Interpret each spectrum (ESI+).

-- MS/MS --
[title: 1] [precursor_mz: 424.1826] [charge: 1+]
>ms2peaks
[188.071, 100] (C11H10NO2+)
[129.102, 41]
[205.097, 22] (C11H13N2O2+)
[146.060, 20] (C9H8NO+)
[192.102, 19] (C11H14NO2+)
[159.092, 18] (C10H11N2+)
[275.209, 8]
[243.181, 8]
[189.073, 8]
[220.096, 6] (C12H14NO3+)
[144.080, 5] (C10H10N+)
[130.085, 5] (C6H12NO2+)
[257.197, 4]
[147.112, 4] (C6H15N2O2+)
[101.107, 4]
[115.085, 4]
[312.289, 4]
[128.107, 4]
[132.080, 4]
[419.827, 3]
[206.101, 3]
[100.111, 3]
Result: C23H26N3O5+; most likely C23H25N3O5 as [M+H]+. No structure assigned. RT 6.6 min.

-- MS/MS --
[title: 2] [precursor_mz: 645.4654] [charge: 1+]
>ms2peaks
[298.212, 100]
[411.296, 47]
[185.128, 21] (C9H17N2O2+)
[299.216, 18]
[196.134, 17] (C11H18NO2+)
[524.382, 13]
[328.187, 11]
[157.134, 9] (C8H17N2O+)
[412.300, 9]
[142.085, 8] (C7H12NO2+)
[300.193, 7]
[329.184, 7]
[129.102, 7]
[187.107, 7] (C8H15N2O3+)
[427.257, 5] (C25H35N2O4+)
[114.091, 4] (C6H12NO+)
[116.069, 4] (C5H10NO2+)
[211.108, 4]
[442.266, 3]
[227.175, 3]
[525.389, 3]
[256.166, 2]
Result: C35H61N6O5+; most likely C35H60N6O5 as [M+H]+. No structure assigned. Class: Carboxylic acids and derivatives. RT 7.6 min.

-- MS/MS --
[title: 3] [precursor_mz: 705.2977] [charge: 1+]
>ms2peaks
[159.092, 100] (C10H11N2+)
[388.165, 15]
[160.095, 10]
[326.244, 8]
[116.070, 7] (C5H10NO2+)
[389.167, 6]
[285.122, 6] (C16H17N2O3+)
[406.175, 6]
[301.118, 5]
[130.065, 5] (C9H8N+)
[373.166, 5]
[187.087, 5] (C11H11N2O+)
[360.171, 5]
[345.170, 4]
[202.087, 4]
[312.228, 4]
[302.151, 3]
[132.079, 3]
[439.328, 3]
[214.099, 3]
[318.147, 3]
[196.133, 3]
Result: C39H41N6O7+; most likely C39H40N6O7 as [M+H]+. No structure assigned. RT 7.8 min.
Possible structures for C39H40N6O7 [M+H]+ (probability): CC1OC(=O)C2CCCN2C(=O)C(Cc2c[nH]c3cccc(O)c23)NC(=O)C(Cc2c[nH]c3ccccc23)NC(=O)C1NC(=O)Cc1ccccc1 (in silico) 0.13 | CC1OC(=O)C2CCCN2C(=O)C(Cc2c[nH]c3ccc(O)cc23)NC(=O)C(Cc2c[nH]c3ccccc23)NC(=O)C1NC(=O)Cc1ccccc1 (in silico) 0.06 | something else 0.81

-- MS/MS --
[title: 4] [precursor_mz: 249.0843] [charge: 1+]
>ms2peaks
[95.084, 100]
[109.100, 25]
[154.072, 20]
[120.081, 20] (C8H10N+)
[105.067, 16]
[98.058, 10] (C5H8NO+)
[149.131, 9]
[118.017, 8]
[129.099, 8]
[96.087, 8]
[125.061, 7]
[119.086, 7] (C9H11+)
[133.100, 7] (C10H13+)
[139.082, 7]
[151.112, 6]
[138.998, 6]
[203.082, 6] (C11H11N2O2+ (CH2O2 lost))
[105.034, 6] (C7H5O+)
[155.888, 6]
[121.100, 5] (C9H13+)
[134.104, 5]
[151.151, 5]
Result: Formula C12H12N2O4 ([M+H]+), rings plus double bonds: 8. No structure assigned. RT 8.0 min.

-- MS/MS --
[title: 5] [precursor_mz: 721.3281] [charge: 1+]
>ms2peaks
[159.092, 100] (C10H11N2+)
[388.166, 17]
[130.086, 16] (C6H12NO2+)
[160.094, 9]
[406.179, 7]
[345.170, 7]
[187.086, 6] (C11H11N2O+)
[316.166, 5]
[389.169, 5]
[170.060, 4] (C11H8NO+)
[299.138, 4]
[358.215, 4]
[373.165, 4]
[130.065, 3]
[564.261, 3]
[592.257, 3]
[407.178, 3]
[118.067, 2]
[441.296, 2]
[326.243, 2]
[132.080, 2]
Result: C40H45N6O7+; most likely C40H44N6O7 as [M+H]+. No structure assigned. RT 8.4 min.

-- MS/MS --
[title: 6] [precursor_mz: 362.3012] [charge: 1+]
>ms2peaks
[302.285, 100] (C21H36N+ (C2H4O2 lost))
[344.295, 29] (C23H38NO+ (H2O lost))
[303.288, 23]
[345.300, 10]
[131.084, 9] (C10H11+)
[95.084, 8] (C7H11+)
[117.069, 7] (C9H9+)
[119.085, 7] (C9H11+)
[105.069, 5] (C8H9+)
[346.300, 5]
[97.100, 5] (C7H13+)
[304.292, 4]
[302.359, 3]
[260.235, 3]
[175.033, 3]
[115.051, 2]
[135.078, 2]
[132.092, 2]
Result: The ion is C23H40NO2+. RT 12.0 min.

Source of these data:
Species: Photorhabdus or Xenorhabdus
Mass spectrometer: impact
Preparation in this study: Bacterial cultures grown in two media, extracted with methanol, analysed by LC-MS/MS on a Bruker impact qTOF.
Extract: methanol
Material: bacterial culture extract
Method: Bruker impact qTOF LC-MS/MS
Title: PhotoXeno Thai screen
Keywords: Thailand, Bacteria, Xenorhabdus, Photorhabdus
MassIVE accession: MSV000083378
